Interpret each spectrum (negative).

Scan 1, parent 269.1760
# vs over 60%
269.1760 [C15H25O4- (precursor)]
# s 25 to 60%
59.0139 [C2H3O2-]
# m 5 to 25%
219.1392 [C14H19O2- (loss of CH6O2)],237.1498 [C14H21O3- (loss of CH4O)],71.0139 [C3H3O2- (loss of C12H22O2)],89.0246 [C3H5O3- (loss of C12H20O)]
# w up to 5%
58.0060,191.1448 [C13H19O- (loss of C2H6O3)],97.0659 [C6H9O- (loss of C9H16O3)],233.1556 [C15H21O2- (loss of 2 H2O)]
Likely formula C15H26O4 ([M-H]-, ion C15H25O4-). Likely class: Prenol lipids. Estimated probability 1.00. Energy setting: 27.5.

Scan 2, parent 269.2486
# vs over 60%
269.2483 [C17H33O2- (precursor)]
# m 5 to 25%
73.0295 [C3H5O2- (loss of C14H28)],71.0138 [C3H3O2- (loss of C14H30)],267.2326,239.2381 [C16H31O- (loss of CH2O)]
# w up to 5%
59.0137 [C2H3O2-],223.2069 [C15H27O- (loss of C2H6O)],58.0060,83.0501 [C5H7O- (loss of C12H26O)],225.2222 [C15H29O- (loss of C2H4O)]
Likely formula C17H34O2 ([M-H]-, ion C17H33O2-). Estimated probability 0.96. Energy setting: 27.5.
Ranked candidates for C17H34O2 [M-H]-: 1-hydroxyheptadecan-2-one, CCCCCCCCCCCCCCCC(=O)CO 0.18; 3-hydroxyheptadecan-2-one, CCCCCCCCCCCCCCC(O)C(C)=O 0.03; not listed 0.79

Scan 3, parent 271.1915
# vs over 60%
271.1914 [C15H27O4- (precursor)]
# m 5 to 25%
219.1389 [C14H19O2- (loss of CH8O2)],197.1547 [C12H21O2- (loss of C3H6O2)],179.1441 [C12H19O- (loss of C3H8O3)],235.1704 [C15H23O2- (loss of 2 H2O)],73.0295 [C3H5O2- (loss of C12H22O2)]
# w up to 5%
253.1811 [C15H25O3- (loss of H2O)],237.1493 [C14H21O3- (loss of CH6O)],233.1544,251.1651
Ion formula C15H27O4-; adduct and structure open. Estimated probability 1.00. Energy setting: 27.5.

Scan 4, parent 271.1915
# vs over 60%
271.1916 [C15H27O4- (precursor)]
# m 5 to 25%
181.1236 [C11H17O2- (loss of C4H10O2)],73.0295 [C3H5O2- (loss of C12H22O2)],179.1442 [C12H19O- (loss of C3H8O3)],219.1391 [C14H19O2- (loss of CH8O2)]
# w up to 5%
237.1498 [C14H21O3- (loss of CH6O)],57.0345 [C3H5O-],163.1129,195.1396 [C12H19O2- (loss of C3H8O2)],253.1810 [C15H25O3- (loss of H2O)]
Ion formula C15H27O4-; adduct and structure open. Estimated probability 1.00. Energy setting: 27.5.

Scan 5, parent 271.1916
# vs over 60%
271.1916 [C15H27O4- (precursor)]
# s 25 to 60%
209.1911 [C14H25O- (loss of CH2O3)],253.1810 [C15H25O3- (loss of H2O)]
# w up to 5%
219.1389 [C14H19O2- (loss of CH8O2)],235.1707 [C15H23O2- (loss of 2 H2O)],197.1553 [C12H21O2- (loss of C3H6O2)],153.1284 [C10H17O- (loss of C5H10O3)],179.1445 [C12H19O- (loss of C3H8O3)],73.0295 [C3H5O2- (loss of C12H22O2)],210.1941
Ion formula C15H27O4-; adduct and structure open. Likely class: Fatty Acyls. Estimated probability 1.00. Energy setting: 27.5.

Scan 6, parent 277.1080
# vs over 60%
233.1182 [C14H17O3- (loss of CO2)],277.1082 [C15H17O5- (precursor)]
# m 5 to 25%
222.0898 [C12H14O4-•],241.0873 [C15H13O3- (loss of 2 H2O)],215.1077 [C14H15O2- (loss of CH2O3)],59.0138 [C2H3O2-],259.0981 [C15H15O4- (loss of H2O)],234.1223,124.0168,152.0118
Likely formula C15H18O5 ([M-H]-, ion C15H17O5-). Estimated probability 0.99. Energy setting: 27.5.

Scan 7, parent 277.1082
# vs over 60%
277.1079 [C15H17O5- (precursor)]
# s 25 to 60%
215.1075 [C14H15O2- (loss of CH2O3)],171.1178 [C13H15- (loss of C2H2O5)]
# m 5 to 25%
233.1185 [C14H17O3- (loss of CO2)],123.0452 [C7H7O2- (loss of C8H10O3)],153.0559 [C8H9O3- (loss of C7H8O2)],187.1131 [C13H15O- (loss of C2H2O4)],189.1284 [C13H17O- (loss of C2O4)],135.0453 [C8H7O2- (loss of C7H10O3)],57.0345 [C3H5O-]
Likely formula C15H18O5 ([M-H]-, ion C15H17O5-). Likely class: Prenol lipids. Estimated probability 0.96. Energy setting: 27.5.

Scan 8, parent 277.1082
# vs over 60%
277.1080 [C15H17O5- (precursor)],233.1182 [C14H17O3- (loss of CO2)],189.1285 [C13H17O- (loss of C2O4)],123.0453 [C7H7O2- (loss of C8H10O3)]
# s 25 to 60%
85.0295 [C4H5O2- (loss of C11H12O3)]
# m 5 to 25%
171.1179 [C13H15- (loss of C2H2O5)],215.1078 [C14H15O2- (loss of CH2O3)],59.0139 [C2H3O2-],173.0967 [C12H13O- (loss of C3H4O4)],121.0661 [C8H9O- (loss of C7H8O4)]
Likely formula C15H18O5 ([M-H]-, ion C15H17O5-). Likely class: Prenol lipids. Estimated probability 0.96. Energy setting: 27.5.

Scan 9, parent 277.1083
# vs over 60%
233.1183 [C14H17O3- (loss of CO2)],189.1284 [C13H17O- (loss of C2O4)]
# s 25 to 60%
277.1079 [C15H17O5- (precursor)],175.0765 [C11H11O2- (loss of C4H6O3)],215.1077 [C14H15O2- (loss of CH2O3)],83.0503 [C5H7O- (loss of C10H10O4)],205.1231 [C13H17O2- (loss of C2O3)],177.0921 [C11H13O2- (loss of C4H4O3)]
# m 5 to 25%
218.0946 [C13H14O3-•],171.1181 [C13H15- (loss of C2H2O5)]
Likely formula C15H18O5 ([M-H]-, ion C15H17O5-). Estimated probability 0.99. Energy setting: 27.5.
Ranked candidates for C15H18O5 [M-H]-: CC1=CC23OOC14CCC(C)(O)C4CC2=C(C)C(=O)O3 0.07; C=C1C(=O)OC2C1CCC(C)C1(C=CC(=O)O1)C2(C)O 0.04; not listed 0.89

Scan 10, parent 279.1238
# vs over 60%
279.1238 [C15H19O5- (precursor)]
# s 25 to 60%
217.1233 [C14H17O2- (loss of CH2O3)]
# m 5 to 25%
175.1128 [C12H15O- (loss of C3H4O4)],235.1337 [C14H19O3- (loss of CO2)],199.1127 [C14H15O- (loss of CH4O4)],83.0502 [C5H7O- (loss of C10H12O4)],59.0138 [C2H3O2-],243.1024 [C15H15O3- (loss of 2 H2O)],261.1137 [C15H17O4- (loss of H2O)],181.1023 [C14H13- (loss of CH6O5)]
Ion formula C15H19O5-; adduct and structure open. Estimated probability 1.00. Energy setting: 27.5.

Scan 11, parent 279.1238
# vs over 60%
235.1338 [C14H19O3- (loss of CO2)],173.1335 [C13H17- (loss of C2H2O5)]
# s 25 to 60%
279.1239 [C15H19O5- (precursor)],217.1233 [C14H17O2- (loss of CH2O3)]
# m 5 to 25%
83.0503 [C5H7O- (loss of C10H12O4)],57.0345 [C3H5O-],105.0711 [C8H9- (loss of C7H10O5)],161.0975 [C11H13O- (loss of C4H6O4)],99.0453 [C5H7O2- (loss of C10H12O3)],191.1443 [C13H19O- (loss of C2O4)]
Ion formula C15H19O5-; adduct and structure open. Estimated probability 1.00. Energy setting: 27.5.

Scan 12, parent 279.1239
# vs over 60%
279.1239 [C15H19O5- (precursor)]
# s 25 to 60%
217.1235 [C14H17O2- (loss of CH2O3)]
# m 5 to 25%
187.0766 [C12H11O2- (loss of C3H8O3)],149.0610 [C9H9O2- (loss of C6H10O3)],199.1127 [C14H15O- (loss of CH4O4)],111.0453 [C6H7O2- (loss of C9H12O3)],175.1130 [C12H15O- (loss of C3H4O4)],183.0816 [C13H11O- (loss of C2H8O4)],191.1081 [C12H15O2- (loss of C3H4O3)],121.0661 [C8H9O- (loss of C7H10O4)]
Ion formula C15H19O5-; adduct and structure open. Likely class: Prenol lipids. Estimated probability 1.00. Energy setting: 27.5.

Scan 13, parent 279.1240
# vs over 60%
199.1129 [C14H15O- (loss of CH4O4)],279.1238 [C15H19O5- (precursor)],261.1132 [C15H17O4- (loss of H2O)]
# s 25 to 60%
217.1233 [C14H17O2- (loss of CH2O3)],187.1130 [C13H15O- (loss of C2H4O4)],183.0815 [C13H11O- (loss of C2H8O4)],243.1024 [C15H15O3- (loss of 2 H2O)],213.0922 [C14H13O2- (loss of CH6O3)]
# m 5 to 25%
189.1287 [C13H17O- (loss of C2H2O4)],191.1078 [C12H15O2- (loss of C3H4O3)]
Ion formula C15H19O5-; adduct and structure open. Estimated probability 1.00. Energy setting: 27.5.

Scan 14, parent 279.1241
# vs over 60%
235.1340 [C14H19O3- (loss of CO2)],57.0345 [C3H5O-],173.1337 [C13H17- (loss of C2H2O5)],279.1241 [C15H19O5- (precursor)]
# s 25 to 60%
175.1130 [C12H15O- (loss of C3H4O4)],191.1441 [C13H19O- (loss of C2O4)]
# m 5 to 25%
153.0559 [C8H9O3- (loss of C7H10O2)],217.1233 [C14H17O2- (loss of CH2O3)],137.0610 [C8H9O2- (loss of C7H10O3)],237.1130 [C13H17O4- (loss of C2H2O)]
Ion formula C15H19O5-; adduct and structure open. Estimated probability 1.00. Energy setting: 27.5.

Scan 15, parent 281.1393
# vs over 60%
281.1393 [C15H21O5- (precursor)]
# m 5 to 25%
201.1284 [C14H17O- (loss of CH4O4)],203.1078 [C13H15O2- (loss of C2H6O3)],123.0817 [C8H11O- (loss of C7H10O4)],219.1390 [C14H19O2- (loss of CH2O3)],171.0814 [C12H11O- (loss of C3H10O4)],121.0660 [C8H9O- (loss of C7H12O4)],185.0972 [C13H13O- (loss of C2H8O4)],97.0659 [C6H9O- (loss of C9H12O4)]
# w up to 5%
189.1289 [C13H17O- (loss of C2H4O4)]
Likely formula C15H22O5 ([M-H]-, ion C15H21O5-). Estimated probability 0.98. Energy setting: 27.5.

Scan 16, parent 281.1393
# vs over 60%
281.1394 [C15H21O5- (precursor)]
# m 5 to 25%
121.0660 [C8H9O- (loss of C7H12O4)],123.0817 [C8H11O- (loss of C7H10O4)],263.1291 [C15H19O4- (loss of H2O)],119.0867 [C9H11- (loss of C6H10O5)],137.0972 [C9H13O- (loss of C6H8O4)],99.0453 [C5H7O2- (loss of C10H14O3)],151.0766 [C9H11O2- (loss of C6H10O3)],189.1282 [C13H17O- (loss of C2H4O4)],111.0452 [C6H7O2- (loss of C9H14O3)]
Likely formula C15H22O5 ([M-H]-, ion C15H21O5-). Estimated probability 0.97. Energy setting: 27.5.

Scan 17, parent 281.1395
# vs over 60%
281.1395 [C15H21O5- (precursor)]
# m 5 to 25%
201.1286 [C14H17O- (loss of CH4O4)],219.1392 [C14H19O2- (loss of CH2O3)]
# w up to 5%
121.0660 [C8H9O- (loss of C7H12O4)],137.0974 [C9H13O- (loss of C6H8O4)],185.0975 [C13H13O- (loss of C2H8O4)],97.0659 [C6H9O- (loss of C9H12O4)],183.1181 [C14H15- (loss of CH6O5)],151.0765 [C9H11O2- (loss of C6H10O3)],111.0453 [C6H7O2- (loss of C9H14O3)]
Likely formula C15H22O5 ([M-H]-, ion C15H21O5-). Estimated probability 0.99. Energy setting: 27.5.

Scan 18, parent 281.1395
# vs over 60%
281.1394 [C15H21O5- (precursor)]
# m 5 to 25%
201.1285 [C14H17O- (loss of CH4O4)],219.1389 [C14H19O2- (loss of CH2O3)]
# w up to 5%
121.0660 [C8H9O- (loss of C7H12O4)],185.0973 [C13H13O- (loss of C2H8O4)],137.0971 [C9H13O- (loss of C6H8O4)],151.0767 [C9H11O2- (loss of C6H10O3)],97.0660 [C6H9O- (loss of C9H12O4)],183.1177 [C14H15- (loss of CH6O5)],111.0454 [C6H7O2- (loss of C9H14O3)]
Likely formula C15H22O5 ([M-H]-, ion C15H21O5-). Estimated probability 0.99. Energy setting: 27.5.

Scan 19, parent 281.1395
# vs over 60%
281.1393 [C15H21O5- (precursor)],207.1026 [C12H15O3- (loss of C3H6O2)]
# s 25 to 60%
73.0295 [C3H5O2-],57.0345 [C3H5O-]
# m 5 to 25%
163.1129 [C11H15O- (loss of C4H6O4)],263.1290 [C15H19O4- (loss of H2O)],145.1023 [C11H13- (loss of C4H8O5)]
# w up to 5%
208.1059,201.1285 [C14H17O- (loss of CH4O4)],71.0139 [C3H3O2-]
Ion formula C15H21O5-; adduct and structure open. Estimated probability 1.00. Energy setting: 27.5.

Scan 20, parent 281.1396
# vs over 60%
281.1395 [C15H21O5- (precursor)]
# m 5 to 25%
121.0660 [C8H9O- (loss of C7H12O4)],123.0817 [C8H11O- (loss of C7H10O4)],266.0416,237.1498 [C14H21O3- (loss of CO2)],171.1180 [C13H15- (loss of C2H6O5)],83.0503 [C5H7O- (loss of C10H14O4)],97.0660 [C6H9O- (loss of C9H12O4)],59.0139 [C2H3O2-],149.0607 [C9H9O2- (loss of C6H12O3)]
Likely formula C15H22O5 ([M-H]-, ion C15H21O5-). Estimated probability 0.95. Energy setting: 27.5.

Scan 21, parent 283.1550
# vs over 60%
283.1552 [C15H23O5- (precursor)]
# m 5 to 25%
83.0503 [C5H7O-],57.0345 [C3H5O-],203.1442 [C14H19O- (loss of CH4O4)],97.0659 [C6H9O- (loss of C9H14O4)],137.0974 [C9H13O- (loss of C6H10O4)]
# w up to 5%
205.1234 [C13H17O2- (loss of C2H6O3)],239.1654 [C14H23O3- (loss of CO2)],69.0348 [C4H5O-],255.0300
Likely formula C15H24O5 ([M-H]-, ion C15H23O5-). Estimated probability 1.00. Energy setting: 27.5.

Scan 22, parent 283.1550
# vs over 60%
283.1552 [C15H23O5- (precursor)]
# m 5 to 25%
83.0503 [C5H7O-],57.0345 [C3H5O-],203.1442 [C14H19O- (loss of CH4O4)],97.0659 [C6H9O- (loss of C9H14O4)],137.0974 [C9H13O- (loss of C6H10O4)]
# w up to 5%
205.1234 [C13H17O2- (loss of C2H6O3)],239.1654 [C14H23O3- (loss of CO2)],69.0348 [C4H5O-],255.0300
Likely formula C15H24O5 ([M-H]-, ion C15H23O5-). Estimated probability 1.00. Energy setting: 27.5.

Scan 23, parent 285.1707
# vs over 60%
285.1706 [C15H25O5- (precursor)]
# s 25 to 60%
115.0764 [C6H11O2- (loss of C9H14O3)]
# m 5 to 25%
256.0334,228.0385,267.1600 [C15H23O4- (loss of H2O)],85.0658 [C5H9O-],127.0765 [C7H11O2- (loss of C8H14O3)],59.0138 [C2H3O2-],111.0817 [C7H11O- (loss of C8H14O4)],229.0511
Ion formula C15H25O5-; adduct and structure open. Estimated probability 0.91. Energy setting: 27.5.

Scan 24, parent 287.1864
# vs over 60%
287.1863 [C15H27O5- (precursor)]
# m 5 to 25%
219.1389 [C14H19O2- (loss of CH8O3)],237.1497 [C14H21O3- (loss of CH6O2)],59.0138 [C2H3O2-],71.0138 [C3H3O2-]
# w up to 5%
89.0244 [C3H5O3- (loss of C12H22O2)],58.0060,197.1545 [C12H21O2- (loss of C3H6O3)],255.1597,179.1442 [C12H19O- (loss of C3H8O4)]
Likely formula C15H28O5 ([M-H]-, ion C15H27O5-). Estimated probability 0.99. Energy setting: 27.5.

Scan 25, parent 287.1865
# vs over 60%
287.1863 [C15H27O5- (precursor)]
# m 5 to 25%
99.0452 [C5H7O2- (loss of C10H20O3)],213.1495 [C12H21O3- (loss of C3H6O2)],73.0295 [C3H5O2-],81.0346 [C5H5O-],195.1389 [C12H19O2- (loss of C3H8O3)]
# w up to 5%
251.1650 [C15H23O3- (loss of 2 H2O)],153.0920 [C9H13O2- (loss of C6H14O3)],235.1342 [C14H19O3- (loss of CH8O2)],253.1451 [C14H21O4- (loss of CH6O)]
Ion formula C15H27O5-; adduct and structure open. Likely class: Prenol lipids. Estimated probability 1.00. Energy setting: 27.5.

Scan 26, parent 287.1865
# vs over 60%
287.1863 [C15H27O5- (precursor)]
# m 5 to 25%
195.1388 [C12H19O2- (loss of C3H8O3)],99.0453 [C5H7O2- (loss of C10H20O3)],73.0295 [C3H5O2-],197.1181 [C11H17O3- (loss of C4H10O2)],179.1078,81.0346 [C5H5O-]
# w up to 5%
125.0245 [C6H5O3- (loss of C9H22O2)],269.1759 [C15H25O4- (loss of H2O)],123.0817 [C8H11O- (loss of C7H16O4)]
Likely formula C15H28O5 ([M-H]-, ion C15H27O5-). Likely class: Prenol lipids. Estimated probability 0.97. Energy setting: 27.5.

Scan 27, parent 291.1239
# vs over 60%
291.1240 [C16H19O5- (precursor)],219.1390 [C14H19O2- (loss of C2O3)],57.0345 [C3H5O-]
# m 5 to 25%
247.1340 [C15H19O3- (loss of CO2)],133.0661 [C9H9O- (loss of C7H10O4)],229.1234 [C15H17O2- (loss of CH2O3)],220.1424,69.0345 [C4H5O-],139.0398 [C7H7O3- (loss of C9H12O2)],185.1333 [C14H17- (loss of C2H2O5)]
Likely formula C16H20O5 ([M-H]-, ion C16H19O5-). Estimated probability 0.99. Energy setting: 27.5.

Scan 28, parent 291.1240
# vs over 60%
291.1240 [C16H19O5- (precursor)],231.1026 [C14H15O3- (loss of C2H4O2)]
# m 5 to 25%
229.1234 [C15H17O2- (loss of CH2O3)],59.0138 [C2H3O2-],247.1339 [C15H19O3- (loss of CO2)],185.1337 [C14H17- (loss of C2H2O5)],159.1179 [C12H15- (loss of C4H4O5)],60.9931 [CHO3-],232.1059,203.1073 [C13H15O2- (loss of C3H4O3)]
Ion formula C16H19O5-; adduct and structure open. Estimated probability 1.00. Energy setting: 27.5.

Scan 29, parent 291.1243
# vs over 60%
291.1245 [C16H19O5- (precursor)]
# s 25 to 60%
219.1391 [C14H19O2- (loss of C2O3)],229.1236 [C15H17O2- (loss of CH2O3)],185.1337 [C14H17- (loss of C2H2O5)]
# m 5 to 25%
57.0345 [C3H5O-],247.1342 [C15H19O3- (loss of CO2)],273.1133 [C16H17O4- (loss of H2O)],231.1029 [C14H15O3- (loss of C2H4O2)],59.0139 [C2H3O2-],139.0765 [C8H11O2- (loss of C8H8O3)]
Ion formula C16H19O5-; adduct and structure open. Estimated probability 1.00. Energy setting: 27.5.

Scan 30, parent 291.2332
# vs over 60%
291.2330 [C19H31O2- (precursor)]
# s 25 to 60%
73.0295 [C3H5O2-]
# m 5 to 25%
273.2225 [C19H29O- (loss of H2O)],263.2378 [C18H31O- (loss of CO)],58.0060,84.0218,261.2215,125.0613 [C7H9O2- (loss of C12H22)]
# w up to 5%
139.0763 [C8H11O2- (loss of C11H20)],97.0659 [C6H9O- (loss of C13H22O)]
Likely formula C19H32O2 ([M-H]-, ion C19H31O2-). Estimated probability 0.98. Energy setting: 27.5.

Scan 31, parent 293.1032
# vs over 60%
231.1026 [C14H15O3- (loss of CH2O3)]
# s 25 to 60%
216.0793 [C13H12O3-•],187.1128 [C13H15O- (loss of C2H2O5)],108.0218 [C6H4O2-•],203.1078 [C13H15O2- (loss of C2H2O4)],71.0139 [C3H3O2-]
# m 5 to 25%
89.0245 [C3H5O3-],293.1029 [C15H17O6- (precursor)],59.0139 [C2H3O2-],125.0246 [C6H5O3- (loss of C9H12O3)]
Likely formula C15H18O6 ([M-H]-, ion C15H17O6-). Estimated probability 0.99. Energy setting: 27.5.

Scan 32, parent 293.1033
# vs over 60%
205.1232 [C13H17O2- (loss of C2O4)]
# s 25 to 60%
293.1034 [C15H17O6- (precursor)]
# m 5 to 25%
249.1131 [C14H17O4- (loss of CO2)],206.1269
# w up to 5%
187.1129
Likely formula C15H18O6 ([M-H]-, ion C15H17O6-). Estimated probability 0.98. Energy setting: 27.5.

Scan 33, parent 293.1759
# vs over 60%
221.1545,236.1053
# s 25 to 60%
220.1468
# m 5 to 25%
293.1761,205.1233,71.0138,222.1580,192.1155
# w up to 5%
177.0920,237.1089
No annotation. Energy setting: 27.5.

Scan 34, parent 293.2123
# vs over 60%
293.2121 [C18H29O3- (precursor)]
# s 25 to 60%
221.1546 [C14H21O2- (loss of C4H8O)],197.1184 [C11H17O3- (loss of C7H12)],236.1053,59.0138 [C2H3O2-]
# m 5 to 25%
220.1468 [C14H20O2-•],275.2018 [C18H27O2- (loss of H2O)],193.1592
# w up to 5%
71.0139 [C3H3O2-],233.1551 [C15H21O2- (loss of C3H8O)]
Ion formula C18H29O3-; adduct and structure open. Likely class: Fatty Acyls. Estimated probability 1.00. Energy setting: 27.5.

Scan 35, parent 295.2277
# vs over 60%
295.2276 [C18H31O3- (precursor)]
# s 25 to 60%
277.2173 [C18H29O2- (loss of H2O)],171.1028 [C9H15O3- (loss of C9H16)]
# m 5 to 25%
278.2203
# w up to 5%
59.0139 [C2H3O2-],172.1066
Ion formula C18H31O3-; adduct and structure open. Likely class: Fatty Acyls. Estimated probability 1.00. Energy setting: 27.5.

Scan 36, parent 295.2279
# vs over 60%
295.2278 [C18H31O3- (precursor)]
# m 5 to 25%
277.2171 [C18H29O2- (loss of H2O)],195.1391 [C12H19O2- (loss of C6H12O)]
# w up to 5%
59.0138 [C2H3O2-],183.1391 [C11H19O2- (loss of C7H12O)],113.0972 [C7H13O- (loss of C11H18O2)],278.2211,57.0345 [C3H5O-],181.1244 [C11H17O2- (loss of C7H14O)],222.1589
Ion formula C18H31O3-; adduct and structure open. Likely class: Fatty Acyls. Estimated probability 1.00. Energy setting: 27.5.

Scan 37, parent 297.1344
# vs over 60%
297.1339 [C15H21O6- (precursor)]
# m 5 to 25%
199.1129 [C14H15O- (loss of CH6O5)],217.1232 [C14H17O2- (loss of CH4O4)],181.1022 [C14H13- (loss of CH8O6)],183.0814 [C13H11O- (loss of C2H10O5)],71.0138 [C3H3O2-],283.0845,282.0774
# w up to 5%
59.0139 [C2H3O2-],169.0663 [C12H9O- (loss of C3H12O5)]
Likely formula C15H22O6 ([M-H]-, ion C15H21O6-). Estimated probability 0.98. Energy setting: 27.5.

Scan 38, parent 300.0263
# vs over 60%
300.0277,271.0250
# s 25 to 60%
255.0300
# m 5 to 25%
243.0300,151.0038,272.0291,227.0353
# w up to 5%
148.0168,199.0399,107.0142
No annotation. Energy setting: 27.5.

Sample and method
Species named by the depositors: Laurus nobilis
MS platform: Q Exactive
Title: Reference metabolome of Laurus nobilis, several tissues, redundant spectra removed
